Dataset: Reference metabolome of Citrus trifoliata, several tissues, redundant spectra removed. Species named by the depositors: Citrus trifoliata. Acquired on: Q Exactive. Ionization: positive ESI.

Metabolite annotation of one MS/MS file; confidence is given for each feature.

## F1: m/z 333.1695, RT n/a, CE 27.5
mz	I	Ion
55.055	7.9	C4H7+
57.071	3.6
59.050	6.0	C3H7O+
60.045	2.9
67.055	4.5	C5H7+
79.055	3.3
81.071	3.7
85.065	5.2	C5H9O+
91.055	10.6	C7H7+
98.985	4.2
105.070	3.9
119.049	6.8	C8H7O+
121.065	3.1
131.049	3.6
137.060	9.9	C8H9O2+
147.044	19.0	C9H7O2+
159.044	3.5
167.071	10.5	C9H11O3+
175.039	100.0	C10H7O3+
176.043	5.3
177.055	20.3	C10H9O3+
187.039	9.7	C11H7O3+
189.055	18.9	C11H9O3+
201.054	3.2
203.034	4.1	C11H7O4+
207.065	3.2
213.092	3.3
229.086	6.5	C14H13O3+
231.102	44.6	C14H15O3+
241.086	3.1
255.138	3.8
259.097	22.1	C15H15O4+ (C4H10O lost)
288.100	10.3
301.105	3.4
315.159	4.1	C19H23O4+ (H2O lost)
333.170	29.3	C19H25O5+ (precursor)
-> The ion is C19H25O5+. Likely class: Coumarins and derivatives.

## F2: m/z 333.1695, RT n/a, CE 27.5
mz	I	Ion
69.935	4.3
147.043	4.5	C9H7O2+
159.044	4.8	C10H7O2+
171.044	6.5	C11H7O2+
171.081	4.9	C12H11O+
173.060	4.6	C11H9O2+
173.096	7.0	C12H13O+
175.075	4.4	C11H11O2+
185.096	10.7	C13H13O+
187.076	8.6	C12H11O2+
189.091	17.8	C12H13O2+
201.055	4.4	C12H9O3+
201.091	25.3	C13H13O2+
213.091	37.6	C14H13O2+
213.124	5.9
215.106	6.2	C14H15O2+
217.086	8.3	C13H13O3+
219.102	4.9	C13H15O3+
225.091	4.3
227.107	8.8	C15H15O2+
227.143	12.6	C16H19O+
229.122	7.0	C15H17O2+
231.102	7.3	C14H15O3+
237.127	4.6	C17H17O+ (C2H8O4 lost)
240.114	6.4
243.102	7.4	C15H15O3+ (C4H10O2 lost)
247.097	6.6	C14H15O4+ (C5H10O lost)
255.138	77.7	C17H19O2+ (C2H6O3 lost)
259.096	6.0	C15H15O4+ (C4H10O lost)
261.112	18.8	C15H17O4+ (C4H8O lost)
273.116	4.5
273.148	91.4	C17H21O3+ (C2H4O2 lost)
297.149	7.9	C19H21O3+ (2 H2O lost)
315.159	100.0	C19H23O4+ (H2O lost)
316.162	4.8
333.170	49.9	C19H25O5+ (precursor)
-> The ion is C19H25O5+.

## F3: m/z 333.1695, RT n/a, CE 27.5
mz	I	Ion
69.935	4.3
147.043	4.5	C9H7O2+
159.044	4.8	C10H7O2+
171.044	6.5	C11H7O2+
171.081	4.9	C12H11O+
173.060	4.6	C11H9O2+
173.096	7.0	C12H13O+
175.075	4.4	C11H11O2+
185.096	10.7	C13H13O+
187.076	8.6	C12H11O2+
189.091	17.8	C12H13O2+
201.055	4.4	C12H9O3+
201.091	25.3	C13H13O2+
213.091	37.6	C14H13O2+
213.124	5.9
215.106	6.2	C14H15O2+
217.086	8.3	C13H13O3+
219.102	4.9	C13H15O3+
225.091	4.3
227.107	8.8	C15H15O2+
227.143	12.6	C16H19O+
229.122	7.0	C15H17O2+
231.102	7.3	C14H15O3+
237.127	4.6	C17H17O+ (C2H8O4 lost)
240.114	6.4
243.102	7.4	C15H15O3+ (C4H10O2 lost)
247.097	6.6	C14H15O4+ (C5H10O lost)
255.138	77.7	C17H19O2+ (C2H6O3 lost)
259.096	6.0	C15H15O4+ (C4H10O lost)
261.112	18.8	C15H17O4+ (C4H8O lost)
273.116	4.5
273.148	91.4	C17H21O3+ (C2H4O2 lost)
297.149	7.9	C19H21O3+ (2 H2O lost)
315.159	100.0	C19H23O4+ (H2O lost)
316.162	4.8
333.170	49.9	C19H25O5+ (precursor)
-> The ion is C19H25O5+.

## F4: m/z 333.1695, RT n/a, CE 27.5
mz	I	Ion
55.019	13.3	C3H3O+
67.055	9.1	C5H7+
91.055	16.5	C7H7+
95.086	12.6	C7H11+
105.034	10.2	C7H5O+
109.029	13.8	C6H5O2+
109.101	8.6	C8H13+
119.049	17.3	C8H7O+
133.101	9.7	C10H13+
135.044	24.1	C8H7O2+
147.044	26.9	C9H7O2+
147.081	8.9	C10H11O+
149.060	9.5	C9H9O2+
161.060	8.3	C10H9O2+
167.070	9.6	C9H11O3+
171.081	10.3	C12H11O+
173.060	10.2	C11H9O2+
175.039	23.1	C10H7O3+
175.075	9.0	C11H11O2+
177.055	11.6	C10H9O3+
187.075	14.7	C12H11O2+
189.055	10.4	C11H9O3+
189.091	66.4	C12H13O2+
199.075	14.4	C13H11O2+
201.091	22.5	C13H13O2+
207.065	29.0	C11H11O4+
213.091	18.9	C14H13O2+
215.070	9.3	C13H11O3+
217.086	23.9	C13H13O3+
231.101	24.9	C14H15O3+
247.097	18.0	C14H15O4+ (C5H10O lost)
255.138	100.0	C17H19O2+ (C2H6O3 lost)
259.097	18.1	C15H15O4+ (C4H10O lost)
273.148	55.4	C17H21O3+ (C2H4O2 lost)
297.148	17.4	C19H21O3+ (2 H2O lost)
315.159	45.4	C19H23O4+ (H2O lost)
-> The ion is C19H25O5+.

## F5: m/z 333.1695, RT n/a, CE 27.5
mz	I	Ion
55.055	3.0
98.985	2.4
135.044	2.7
142.078	2.4
143.086	2.7
157.102	4.6	C12H13+
171.044	5.1	C11H7O2+
172.089	2.8
175.039	10.0	C10H7O3+
177.055	4.1	C10H9O3+
185.096	13.6	C13H13O+
189.091	4.1	C12H13O2+
198.068	2.9
199.112	3.6
201.055	2.7
201.091	9.6	C13H13O2+
212.083	3.0
213.091	47.5	C14H13O2+
213.126	2.8
215.106	2.6
227.108	8.2
227.143	13.6	C16H19O+
229.123	4.3	C15H17O2+
231.101	7.9	C14H15O3+
237.127	7.3	C17H17O+ (C2H8O4 lost)
240.114	7.0
255.103	4.3	C16H15O3+ (C3H10O2 lost)
255.138	91.2	C17H19O2+ (C2H6O3 lost)
256.142	2.9
269.154	6.2	C18H21O2+ (CH2O2 + H2O lost)
273.113	6.6	C16H17O4+ (C3H8O lost)
273.149	26.1	C17H21O3+ (C2H4O2 lost)
297.148	11.6	C19H21O3+ (2 H2O lost)
315.159	100.0	C19H23O4+ (H2O lost)
316.162	5.0
333.169	12.9	C19H25O5+ (precursor)
-> The ion is C19H25O5+.

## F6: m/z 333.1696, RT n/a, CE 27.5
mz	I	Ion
55.019	38.0	C3H3O+
55.055	10.9	C4H7+
57.071	11.3	C4H9+
65.039	9.4	C5H5+
67.055	65.9	C5H7+
69.939	7.2
71.050	9.2	C4H7O+
85.065	62.1	C5H9O+
91.055	5.6	C7H7+
123.044	8.2	C7H7O2+
135.044	91.6	C8H7O2+
137.060	10.5	C8H9O2+
147.044	15.5	C9H7O2+
147.080	9.3	C10H11O+
149.060	13.6	C9H9O2+
159.044	5.9	C10H7O2+
161.060	5.5	C10H9O2+
161.096	5.6	C11H13O+
165.055	6.1	C9H9O3+
177.055	96.1	C10H9O3+
189.055	15.0	C11H9O3+
189.091	49.3	C12H13O2+
201.054	7.9	C12H9O3+
201.091	30.2	C13H13O2+
205.050	6.4	C11H9O4+
207.102	100.0	C12H15O3+
219.102	22.5	C13H15O3+
231.102	32.8	C14H15O3+
233.117	18.5	C14H17O3+
243.102	32.9	C15H15O3+ (C4H10O2 lost)
249.112	68.7	C14H17O4+ (C5H8O lost)
255.138	6.4	C17H19O2+ (C2H6O3 lost)
261.113	33.4	C15H17O4+ (C4H8O lost)
273.148	39.7	C17H21O3+ (C2H4O2 lost)
291.159	23.7	C17H23O4+ (C2H2O lost)
315.159	40.9	C19H23O4+ (H2O lost)
-> The ion is C19H25O5+.

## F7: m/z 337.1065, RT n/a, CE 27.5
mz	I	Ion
68.998	2.0	C3HO2+
69.071	0.6	C5H9+
79.055	0.6	C6H7+
81.071	2.0	C6H9+
91.055	0.7	C7H7+
93.070	0.7	C7H9+
95.050	0.8	C6H7O+
95.086	0.7
105.034	4.1	C7H5O+
105.070	1.2	C8H9+
106.037	1.2
107.086	0.5
109.102	0.7
117.070	0.8	C9H9+
119.049	0.9	C8H7O+
121.029	8.8	C7H5O2+
145.065	1.8	C10H9O+
161.107	0.7
162.091	1.4
163.039	1.6	C9H7O3+
201.055	6.0	C12H9O3+
217.050	1.3	C12H9O4+
219.064	1.0
234.068	0.6
276.079	1.0
277.085	0.7
283.059	0.9
290.057	0.6
293.081	1.8	C18H13O4+ (C2H4O lost)
305.081	2.1	C19H13O4+ (CH4O lost)
307.060	5.1	C18H11O5+ (C2H6 lost)
308.067	0.7
319.096	13.3	C20H15O4+ (H2O lost)
321.076	10.4	C19H13O5+ (CH4 lost)
322.083	8.9	C19H14O5+•
337.107	100.0	C20H17O5+ (precursor)
-> Ion C20H17O5+, likely [M+H]+ of C20H16O5; structure open. Likely class: Flavonoids.
Ranked candidates for C20H16O5 [M+H]+: atalantoflavone, CC1(C)C=Cc2c(cc(O)c3c(=O)cc(-c4ccc(O)cc4)oc23)O1, p=0.13 | CC1(C)C=Cc2c(c(O)cc3c(=O)cc(-c4ccc(O)cc4)oc23)O1 (in silico), p=0.05 | none of these, p=0.82

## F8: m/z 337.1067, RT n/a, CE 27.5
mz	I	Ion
68.998	1.8	C3HO2+
81.071	1.0	C6H9+
105.070	0.6	C8H9+
119.049	0.8	C8H7O+
121.029	8.7	C7H5O2+
145.065	1.8	C10H9O+
163.039	1.6	C9H7O3+
173.060	0.5	C11H9O2+
201.055	5.9	C12H9O3+
217.049	0.7	C12H9O4+
219.064	0.8
276.079	0.8
283.059	0.7
293.081	1.5	C18H13O4+ (C2H4O lost)
305.081	0.9	C19H13O4+ (CH4O lost)
307.060	5.2	C18H11O5+ (C2H6 lost)
308.067	0.8
319.096	12.0	C20H15O4+ (H2O lost)
320.099	0.7
321.076	9.7	C19H13O5+ (CH4 lost)
322.083	7.9	C19H14O5+•
337.107	100.0	C20H17O5+ (precursor)
-> Ion C20H17O5+, likely [M+H]+ of C20H16O5; structure open. Likely class: Flavonoids.
Ranked candidates for C20H16O5 [M+H]+: atalantoflavone, CC1(C)C=Cc2c(cc(O)c3c(=O)cc(-c4ccc(O)cc4)oc23)O1, p=0.13 | CC1(C)C=Cc2c(c(O)cc3c(=O)cc(-c4ccc(O)cc4)oc23)O1 (in silico), p=0.05 | none of these, p=0.82

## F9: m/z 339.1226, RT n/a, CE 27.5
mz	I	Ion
68.998	2.9
81.071	6.9	C6H9+
107.050	2.1	C7H7O+
109.065	10.0	C7H9O+
123.081	2.4
145.065	2.4	C10H9O+
149.023	2.1	C8H5O3+
165.018	2.9	C8H5O4+
167.034	2.4	C8H7O4+
177.018	13.7	C9H5O4+
177.055	6.1	C10H9O3+
191.071	2.6	C11H11O3+
195.065	2.7
201.055	3.1	C12H9O3+
219.065	100.0	C12H11O4+
220.069	3.1
237.076	4.6
339.123	46.0	C20H19O5+ (precursor)
-> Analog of Isobavachromene (CC1(C)C=Cc2c(ccc(C(=O)C=Cc3ccc(O)cc3)c2O)O1); mass difference +15.9949, +O. Likely C20H18O5, observed as [M+H]+. Most simply an extra oxygen (hydroxylated or oxidized form), position undetermined. Treat the relationship as a lead only.

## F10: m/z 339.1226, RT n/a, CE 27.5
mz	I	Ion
68.998	2.7
79.055	2.3	C6H7+
81.070	7.0	C6H9+
107.049	2.4	C7H7O+
109.065	8.7	C7H9O+
134.060	8.3
165.018	2.2	C8H5O4+
167.034	2.0	C8H7O4+
177.018	10.9	C9H5O4+
177.055	9.3	C10H9O3+
191.070	2.3	C11H11O3+
195.065	2.7
201.055	2.6	C12H9O3+
219.065	100.0	C12H11O4+
220.069	3.7
237.075	3.4
297.112	2.0	C18H17O4+ (C2H2O lost)
339.123	13.8	C20H19O5+ (precursor)
-> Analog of Isobavachromene (CC1(C)C=Cc2c(ccc(C(=O)C=Cc3ccc(O)cc3)c2O)O1); mass difference +15.9949, +O. So [M+H]+ of C20H18O5. Most simply an extra oxygen (hydroxylated or oxidized form), position undetermined. The link is tentative.

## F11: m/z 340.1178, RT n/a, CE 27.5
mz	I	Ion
264.066	4.3	C16H10NO3+ (C3H8O2 lost)
272.055	1.4
282.076	5.4	C16H12NO4+ (C3H6O lost)
284.055	9.1	C15H10NO5+ (C4H8 lost)
292.061	1.8
296.092	1.6
307.084	1.9
308.091	5.9	C18H14NO4+ (CH4O lost)
310.071	60.2	C17H12NO5+ (C2H6 lost)
311.074	3.0
324.087	2.7	C18H14NO5+ (CH4 lost)
325.094	11.0	C18H15NO5+•
340.118	100.0	C19H18NO5+ (precursor)
-> Ion C19H18NO5+, likely [M+H]+ of C19H17NO5; structure open. Likely class: Quinolines and derivatives.
Ranked candidates for C19H17NO5 [M+H]+: COc1c(O)ccc2c(=O)c3c(O)cc4c(c3[nH]c12)C=CC(C)(C)O4, p=0.20 | Citracridone III, Cn1c2c(O)c(O)ccc2c(=O)c2c(O)cc3c(c21)C=CC(C)(C)O3, p=0.05 | none of these, p=0.75

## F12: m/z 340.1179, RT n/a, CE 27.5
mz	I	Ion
134.060	9.0	C8H8NO+
214.050	2.2	C12H8NO3+
218.027	1.9
228.066	3.5	C13H10NO3+
229.073	8.2	C13H11NO3+•
240.065	1.2
242.045	2.4	C13H8NO4+ (C6H10O lost)
242.081	2.4	C14H12NO3+ (C5H6O2 lost)
242.118	1.2
243.053	8.3	C13H9NO4+•
254.081	4.0	C15H12NO3+ (C4H6O2 lost)
256.060	3.4	C14H10NO4+ (C5H8O lost)
257.068	23.0	C14H11NO4+•
258.076	13.6	C14H12NO4+ (C5H6O lost)
267.051	1.3
268.060	46.0	C15H10NO4+ (C4H8O lost)
269.065	2.4
270.076	6.6	C15H12NO4+ (C4H6O lost)
270.113	1.1
279.088	1.0
280.096	4.2
282.076	7.6	C16H12NO4+ (C3H6O lost)
294.076	5.7	C17H12NO4+ (C2H6O lost)
294.110	1.2
296.092	3.5	C17H14NO4+ (C2H4O lost)
297.099	3.4
298.108	4.4	C17H16NO4+ (C2H2O lost)
307.083	2.0
312.124	4.2	C18H18NO4+ (CO lost)
322.107	3.5	C19H16NO4+ (H2O lost)
325.095	1.1
340.118	100.0	C19H18NO5+ (precursor)
-> Ion C19H18NO5+, likely [M+H]+ of C19H17NO5; structure open. Likely class: Quinolines and derivatives.
Ranked candidates for C19H17NO5 [M+H]+: Cn1c2c(O)cccc2c(=O)c2c(O)cc3c(c21)C=CC(C)(CO)O3, p=0.06 | Cn1c2ccccc2c(=O)c2c(O)c(O)c3c(c21)C1OC1C(C)(C)O3 (in silico), p=0.04 | none of these, p=0.90

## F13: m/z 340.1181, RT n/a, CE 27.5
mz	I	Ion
56.966	4.7
59.050	5.2	C3H7O+
95.013	6.0	C5H3O2+
177.043	4.3
195.053	2.4
226.050	3.2	C13H8NO3+
239.060	2.7
243.052	6.7
244.060	2.9	C13H10NO4+ (C6H8O lost)
252.065	3.2	C15H10NO3+ (C4H8O2 lost)
256.061	4.9	C14H10NO4+ (C5H8O lost)
264.065	5.3	C16H10NO3+ (C3H8O2 lost)
267.053	70.1	C15H9NO4+•
268.060	11.4	C15H10NO4+ (C4H8O lost)
278.082	4.1	C17H12NO3+ (C2H6O2 lost)
280.061	6.4	C16H10NO4+ (C3H8O lost)
280.097	18.4	C17H14NO3+ (C2H4O2 lost)
282.076	14.2	C16H12NO4+ (C3H6O lost)
283.081	2.7
284.063	5.9
285.055	2.6
292.061	3.1	C17H10NO4+ (C2H8O lost)
294.076	5.2	C17H12NO4+ (C2H6O lost)
294.113	4.0	C18H16NO3+ (CH2O2 lost)
296.092	5.5	C17H14NO4+ (C2H4O lost)
297.099	5.1
298.108	12.2	C17H16NO4+ (C2H2O lost)
307.083	6.6
308.091	3.0	C18H14NO4+ (CH4O lost)
310.071	60.0	C17H12NO5+ (C2H6 lost)
310.104	3.0
311.074	3.5
322.107	71.1	C19H16NO4+ (H2O lost)
323.111	4.0
325.094	11.6	C18H15NO5+•
340.118	100.0	C19H18NO5+ (precursor)
-> Ion C19H18NO5+, likely [M+H]+ of C19H17NO5; structure open.

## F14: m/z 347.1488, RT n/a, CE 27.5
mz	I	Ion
55.055	13.6	C4H7+
59.050	12.1	C3H7O+
60.045	11.8
67.055	10.9	C5H7+
69.034	45.5	C4H5O+
71.050	11.8	C4H7O+
79.055	9.4	C6H7+
81.070	11.5	C6H9+
91.055	12.9	C7H7+
93.070	10.6	C7H9+
95.050	8.0	C6H7O+
95.086	16.4	C7H11+
105.070	13.1	C8H9+
107.086	10.2	C8H11+
119.086	11.1	C9H11+
131.049	17.5	C9H7O+
147.044	15.6	C9H7O2+
159.044	64.6	C10H7O2+
175.039	100.0	C10H7O3+
187.039	64.4	C11H7O3+
199.040	13.2	C12H7O3+
199.075	23.8	C13H11O2+
213.055	9.1	C13H9O3+
215.070	11.6	C13H11O3+
227.070	9.4	C14H11O3+
229.085	20.2	C14H13O3+
239.071	8.0
241.086	70.0	C15H13O3+
245.081	10.4	C14H13O4+
257.080	26.4	C15H13O4+ (C4H10O2 lost)
259.097	9.5	C15H15O4+ (C4H8O2 lost)
269.081	7.8	C16H13O4+ (C3H10O2 lost)
311.128	20.3	C19H19O4+ (2 H2O lost)
329.139	25.9	C19H21O5+ (H2O lost)
329.250	10.3
332.053	11.3
-> The ion is C19H23O6+. Likely class: Coumarins and derivatives.

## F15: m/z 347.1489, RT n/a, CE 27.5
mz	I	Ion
55.055	11.3	C4H7+
59.050	12.2	C3H7O+
60.045	9.7
67.055	8.4	C5H7+
69.034	51.9	C4H5O+
71.050	8.3	C4H7O+
79.055	8.6	C6H7+
81.071	10.4	C6H9+
91.055	12.1	C7H7+
93.070	13.4	C7H9+
95.086	15.0	C7H11+
105.070	7.4	C8H9+
107.086	7.5	C8H11+
121.101	12.1	C9H13+
131.049	24.3	C9H7O+
147.044	15.1	C9H7O2+
159.044	53.0	C10H7O2+
175.039	100.0	C10H7O3+
187.039	63.5	C11H7O3+
189.018	7.3
199.039	14.1	C12H7O3+
199.076	25.9	C13H11O2+
201.054	13.0	C12H9O3+
213.055	10.9	C13H9O3+
215.070	14.4	C13H11O3+
227.070	10.0	C14H11O3+
229.086	18.8	C14H13O3+
241.086	72.2	C15H13O3+
245.081	9.8	C14H13O4+
247.060	17.8	C13H11O5+
253.086	9.0	C16H13O3+ (C3H10O3 lost)
257.081	17.3	C15H13O4+ (C4H10O2 lost)
259.096	13.2	C15H15O4+ (C4H8O2 lost)
269.081	8.0	C16H13O4+ (C3H10O2 lost)
311.128	16.1	C19H19O4+ (2 H2O lost)
329.139	24.4	C19H21O5+ (H2O lost)
-> The ion is C19H23O6+. Likely class: Coumarins and derivatives.

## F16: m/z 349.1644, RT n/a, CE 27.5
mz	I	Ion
55.019	22.8	C3H3O+
55.055	51.1	C4H7+
57.034	28.6	C3H5O+
67.055	91.4	C5H7+
69.071	62.4	C5H9+
79.055	98.1	C6H7+
81.071	80.5	C6H9+
85.065	21.0	C5H9O+
91.055	86.7	C7H7+
93.070	89.0	C7H9+
95.086	59.4	C7H11+
97.065	28.5	C6H9O+
105.070	100.0	C8H9+
107.049	19.6	C7H7O+
107.086	71.1	C8H11+
109.065	22.4	C7H9O+
109.102	32.1	C8H13+
117.070	31.6	C9H9+
119.086	73.0	C9H11+
121.101	32.4	C9H13+
131.086	42.5	C10H11+
133.101	53.7	C10H13+
135.117	18.3	C10H15+
145.101	85.6	C11H13+
147.117	48.0	C11H15+
149.096	21.1	C10H13O+
159.117	38.1	C12H15+
161.133	21.5	C12H17+
171.117	19.9	C13H15+
173.132	20.8	C13H17+
175.039	95.4	C10H7O3+
187.039	21.1	C11H7O3+
229.086	28.4	C14H13O3+
247.097	51.8	C14H15O4+
257.189	46.9
275.201	81.4
-> The ion is C19H25O6+.

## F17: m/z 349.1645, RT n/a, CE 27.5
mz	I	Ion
55.055	41.4	C4H7+
67.055	94.9	C5H7+
69.071	24.3	C5H9+
71.086	29.8	C5H11+
79.055	75.4	C6H7+
81.034	30.6	C5H5O+
81.071	50.7	C6H9+
83.050	21.9	C5H7O+
91.055	64.5	C7H7+
93.070	58.4	C7H9+
95.013	64.7	C5H3O2+
95.050	49.5	C6H7O+
95.086	28.0	C7H11+
99.081	28.0	C6H11O+
105.070	58.2	C8H9+
107.050	21.1	C7H7O+
107.086	55.6	C8H11+
109.102	30.0	C8H13+
117.070	20.7	C9H9+
119.086	54.0	C9H11+
121.102	28.6	C9H13+
131.086	32.3	C10H11+
133.102	29.0	C10H13+
145.101	26.8	C11H13+
149.096	29.6	C10H13O+
159.117	20.5	C12H15+
175.039	100.0	C10H7O3+
187.039	21.1	C11H7O3+
229.085	28.2
243.101	20.9	C15H15O3+
247.095	55.8
261.129	22.5
275.202	34.9
303.175	23.3
307.133	28.6
321.185	43.8
-> The ion is C19H25O6+.

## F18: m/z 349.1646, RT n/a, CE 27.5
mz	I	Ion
55.055	8.2	C4H7+
70.066	16.1
71.050	8.4	C4H7O+
83.050	10.2	C5H7O+
101.060	15.7	C5H9O2+
147.044	13.7	C9H7O2+
149.060	7.7	C9H9O2+
159.080	7.8	C11H11O+
161.060	10.3	C10H9O2+
187.075	16.9	C12H11O2+
189.055	7.8	C11H9O3+
189.091	37.5	C12H13O2+
201.091	13.8	C13H13O2+
203.070	7.7	C12H11O3+
205.086	13.4	C12H13O3+
213.090	13.1
215.106	14.5	C14H15O2+
217.085	27.9
225.076	10.7	C11H13O5+
229.086	14.7	C14H13O3+
241.122	18.9	C16H17O2+
243.101	23.5	C15H15O3+
243.137	10.9
245.081	9.4	C14H13O4+
247.097	27.0	C14H15O4+
253.122	8.7
259.096	24.8	C15H15O4+ (C4H10O2 lost)
261.112	35.2	C15H17O4+ (C4H8O2 lost)
263.092	13.2	C14H15O5+ (C5H10O lost)
271.133	100.0	C17H19O3+ (C2H6O3 lost)
273.113	7.9	C16H17O4+ (C3H8O2 lost)
275.092	8.4	C15H15O5+ (C4H10O lost)
289.143	23.3	C17H21O4+ (C2H4O2 lost)
313.145	32.8	C19H21O4+ (2 H2O lost)
331.154	21.9	C19H23O5+ (H2O lost)
349.169	30.3
-> C19H25O6+ fits the precursor and fragments; [M+H]+ of C19H24O6. Structure not assigned.
